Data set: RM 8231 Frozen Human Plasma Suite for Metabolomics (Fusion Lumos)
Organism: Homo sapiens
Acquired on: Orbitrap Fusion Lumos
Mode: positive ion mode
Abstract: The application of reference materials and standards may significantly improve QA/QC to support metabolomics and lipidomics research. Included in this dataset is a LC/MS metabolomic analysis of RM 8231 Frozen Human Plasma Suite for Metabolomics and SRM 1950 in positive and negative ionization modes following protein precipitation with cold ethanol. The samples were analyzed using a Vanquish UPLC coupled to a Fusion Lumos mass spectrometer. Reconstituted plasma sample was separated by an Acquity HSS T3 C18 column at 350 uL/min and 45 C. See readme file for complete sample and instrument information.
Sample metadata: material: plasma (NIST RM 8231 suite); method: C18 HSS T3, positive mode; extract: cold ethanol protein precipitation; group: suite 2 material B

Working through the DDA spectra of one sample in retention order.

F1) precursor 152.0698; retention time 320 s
> mass=56.9643, height=24
> mass=71.9512, height=19
> mass=79.0535, height=20 (C6H7+ (loss of C2H3NO2))
> mass=95.0119, height=76 (C5H3O2+ (loss of C3H7N))
> mass=96.0436, height=23 (C5H6NO+ (loss of C3H4O))
> mass=101.9490, height=81
> mass=106.0034, height=30
> mass=106.0643, height=26 (C7H8N+ (loss of CH2O2))
> mass=107.0482, height=19 (C7H7O+ (loss of CH3NO))
> mass=110.0591, height=100 (C6H8NO+ (loss of C2H2O))
> mass=119.9596, height=38
> mass=124.0748, height=32 (C7H10NO+ (loss of CO))
> mass=134.0589, height=26 (C8H8NO+ (loss of H2O))
> mass=152.0698, height=52 (precursor)
Which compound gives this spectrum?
The ion is C8H10NO2+. Confidence 0.97.

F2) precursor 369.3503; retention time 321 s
> mass=57.0693, height=24 (C4H9+)
> mass=69.0692, height=26 (C5H9+)
> mass=81.0690, height=46 (C6H9+)
> mass=83.0846, height=24 (C6H11+)
> mass=95.0846, height=60 (C7H11+)
> mass=107.0845, height=25 (C8H11+)
> mass=109.1001, height=55 (C8H13+)
> mass=121.1000, height=23 (C9H13+)
> mass=133.1000, height=25 (C10H13+)
> mass=135.1157, height=46 (C10H15+)
> mass=147.1156, height=75 (C11H15+)
> mass=161.1312, height=61 (C12H17+)
> mass=175.1469, height=27 (C13H19+)
> mass=369.3500, height=100 (precursor)
Best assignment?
The ion is C27H45+. Likely class: Steroids and steroid derivatives. Confidence 1.00.

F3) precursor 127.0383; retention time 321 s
> mass=53.0382, height=39 (C4H5+ (loss of C2H2O3))
> mass=55.0174, height=44 (C3H3O+ (loss of C3H4O2))
> mass=55.0538, height=8 (C4H7+ (loss of C2O3))
> mass=62.9285, height=30
> mass=71.0485, height=16 (C4H7O+ (loss of C2O2))
> mass=81.0328, height=23 (C5H5O+ (loss of CH2O2))
> mass=81.0692, height=12
> mass=95.0120, height=10 (C5H3O2+ (loss of CH4O))
> mass=97.0068, height=10
> mass=99.0025, height=17
> mass=109.0276, height=15 (C6H5O2+ (loss of H2O))
> mass=110.0229, height=8
> mass=113.0180, height=27
> mass=127.0380, height=100 (precursor)
What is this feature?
The ion is C6H7O3+. Confidence 0.99.

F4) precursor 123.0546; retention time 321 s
> mass=54.0334, height=7 (C3H4N+ (loss of C3H3NO))
> mass=56.9643, height=6
> mass=81.0441, height=27 (C4H5N2+ (loss of C2H2O))
> mass=82.0519, height=100
> mass=83.0597, height=4
> mass=96.0674, height=3
> mass=97.0068, height=4
> mass=107.0596, height=10
> mass=110.0467, height=10
> mass=111.0225, height=6
What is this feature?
The ion is C6H7N2O+. Confidence 0.97.

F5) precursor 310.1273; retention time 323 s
> mass=69.0694, height=3
> mass=84.0437, height=57 (C4H6NO+)
> mass=91.0535, height=5 (C7H7+)
> mass=119.0484, height=19 (C8H7O+)
> mass=123.0433, height=35 (C7H7O2+)
> mass=130.0491, height=15 (C5H8NO3+)
> mass=136.0750, height=100 (C8H10NO+)
> mass=147.0433, height=23 (C9H7O2+)
> mass=165.0540, height=89 (C9H9O3+)
> mass=182.0805, height=38 (C9H12NO3+)
> mass=202.0857, height=14 (C12H12NO2+)
> mass=248.0915, height=10
> mass=294.0965, height=6
Best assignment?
Likely formula C15H19NO6 ([M+H]+, ion C15H20NO6+). Likely class: Carboxylic acids and derivatives. Confidence 0.95.
Candidates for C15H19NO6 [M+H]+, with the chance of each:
- 0.07 CC(CCC(=O)NC(Cc1ccc(O)cc1)C(=O)O)C(=O)O (in silico)
- 0.07 O=C(O)CCCCC(=O)NC(Cc1ccc(O)cc1)C(=O)O (in silico)
- 0.86 something else

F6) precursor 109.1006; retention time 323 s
> mass=53.0382, height=48 (C4H5+ (loss of C4H8))
> mass=55.0538, height=26 (C4H7+ (loss of C4H6))
> mass=65.0381, height=19 (C5H5+ (loss of C3H8))
> mass=66.0458, height=11
> mass=67.0537, height=100 (C5H7+ (loss of C3H6))
> mass=79.0535, height=47 (C6H7+ (loss of C2H6))
> mass=81.0328, height=23
> mass=81.0692, height=55 (C6H9+ (loss of C2H4))
> mass=91.0535, height=11
> mass=94.0406, height=42
> mass=95.0152, height=14
> mass=95.0483, height=25
> mass=105.0439, height=12
> mass=109.1003, height=30 (precursor)
What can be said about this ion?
The ion is C8H13+. Confidence 0.99.

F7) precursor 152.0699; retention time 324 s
> mass=53.0382, height=13 (C4H5+ (loss of C4H5NO2))
> mass=55.0538, height=15 (C4H7+ (loss of C4H3NO2))
> mass=56.9643, height=15
> mass=59.9400, height=14
> mass=65.0381, height=12 (C5H5+ (loss of C3H5NO2))
> mass=80.0488, height=25 (C5H6N+ (loss of C3H4O2))
> mass=82.0645, height=14 (C5H8N+ (loss of C3H2O2))
> mass=108.0438, height=32 (C6H6NO+ (loss of C2H4O))
> mass=108.0801, height=24 (C7H10N+ (loss of CO2))
> mass=110.0593, height=58 (C6H8NO+ (loss of C2H2O))
> mass=112.0749, height=12
> mass=126.0543, height=100 (C6H8NO2+ (loss of C2H2))
> mass=126.0903, height=16
> mass=136.0751, height=13
Identity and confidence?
The ion is C8H10NO2+. Confidence 1.00.

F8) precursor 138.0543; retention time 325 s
> mass=65.0381, height=29 (C5H5+ (loss of C2H3NO2))
> mass=67.0536, height=26 (C5H7+ (loss of C2HNO2))
> mass=80.0487, height=19 (C5H6N+ (loss of C2H2O2))
> mass=82.0644, height=30 (C5H8N+ (loss of C2O2))
> mass=92.0488, height=26 (C6H6N+ (loss of CH2O2))
> mass=94.0280, height=37 (C5H4NO+ (loss of C2H4O))
> mass=94.0644, height=25 (C6H8N+ (loss of CO2))
> mass=96.0436, height=25 (C5H6NO+ (loss of C2H2O))
> mass=101.9491, height=17
> mass=106.0035, height=21
> mass=110.0591, height=77 (C6H8NO+ (loss of CO))
> mass=119.9598, height=13
> mass=120.0435, height=29 (C7H6NO+ (loss of H2O))
> mass=138.0540, height=100 (precursor)
Best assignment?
The ion is C7H8NO2+. Confidence 1.00.

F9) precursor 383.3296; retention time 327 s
> mass=57.0694, height=13 (C4H9+)
> mass=69.0694, height=5 (C5H9+)
> mass=71.0851, height=8 (C5H11+)
> mass=81.0692, height=34 (C6H9+)
> mass=83.0847, height=6 (C6H11+)
> mass=95.0848, height=13 (C7H11+)
> mass=97.1007, height=5 (C7H13+)
> mass=107.0484, height=7 (C7H7O+)
> mass=109.1004, height=6 (C8H13+)
> mass=135.0013, height=4
> mass=157.0998, height=8 (C12H13+)
> mass=247.2410, height=5 (C18H31+)
> mass=327.0742, height=5
> mass=383.3289, height=100 (precursor)
What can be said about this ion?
The ion is C27H43O+. Likely class: Steroids and steroid derivatives. Confidence 1.00.

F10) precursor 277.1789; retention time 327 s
> mass=57.0694, height=44 (C4H9+)
> mass=67.0539, height=7 (C5H7+)
> mass=79.0534, height=8 (C6H7+)
> mass=81.0690, height=8 (C6H9+)
> mass=84.9591, height=5
> mass=93.0690, height=10 (C7H9+)
> mass=95.0848, height=6 (C7H11+)
> mass=119.0845, height=5 (C9H11+)
> mass=121.1008, height=4 (C9H13+)
> mass=158.9271, height=7
> mass=179.1056, height=24 (C11H15O2+ (loss of C6H10O))
> mass=219.1364, height=4 (C14H19O2+ (loss of C3H6O))
> mass=235.1683, height=100 (C15H23O2+ (loss of C2H2O))
> mass=277.1788, height=41 (precursor)
Best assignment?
The ion is C17H25O3+. Confidence 1.00.

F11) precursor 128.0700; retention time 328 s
> mass=55.0538, height=24 (C4H7+ (loss of C2H3NO2))
> mass=56.0490, height=22 (C3H6N+ (loss of C3H4O2))
> mass=67.0537, height=3
> mass=70.0645, height=4
> mass=72.0801, height=8 (C4H10N+ (loss of C2O2))
> mass=82.0643, height=4
> mass=84.0437, height=32 (C4H6NO+ (loss of C2H4O))
> mass=84.0800, height=100 (C5H10N+ (loss of CO2))
> mass=102.0905, height=3
> mass=103.0534, height=5
Annotation?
The ion is C6H10NO2+. Confidence 0.99.

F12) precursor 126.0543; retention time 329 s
> mass=53.0381, height=21 (C4H5+ (loss of C2H3NO2))
> mass=55.0538, height=8 (C4H7+ (loss of C2HNO2))
> mass=56.0490, height=13 (C3H6N+ (loss of C3H2O2))
> mass=56.9643, height=4
> mass=69.0566, height=5
> mass=70.0645, height=10 (C4H8N+ (loss of C2O2))
> mass=80.0487, height=100 (C5H6N+ (loss of CH2O2))
> mass=81.0327, height=6 (C5H5O+ (loss of CH3NO))
> mass=82.0644, height=6 (C5H8N+ (loss of CO2))
> mass=83.0722, height=11
> mass=84.0436, height=8 (C4H6NO+ (loss of C2H2O))
> mass=98.0592, height=9 (C5H8NO+ (loss of CO))
> mass=108.0435, height=31 (C6H6NO+ (loss of H2O))
> mass=126.0540, height=40 (precursor)
What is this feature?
The ion is C6H8NO2+. Confidence 1.00.
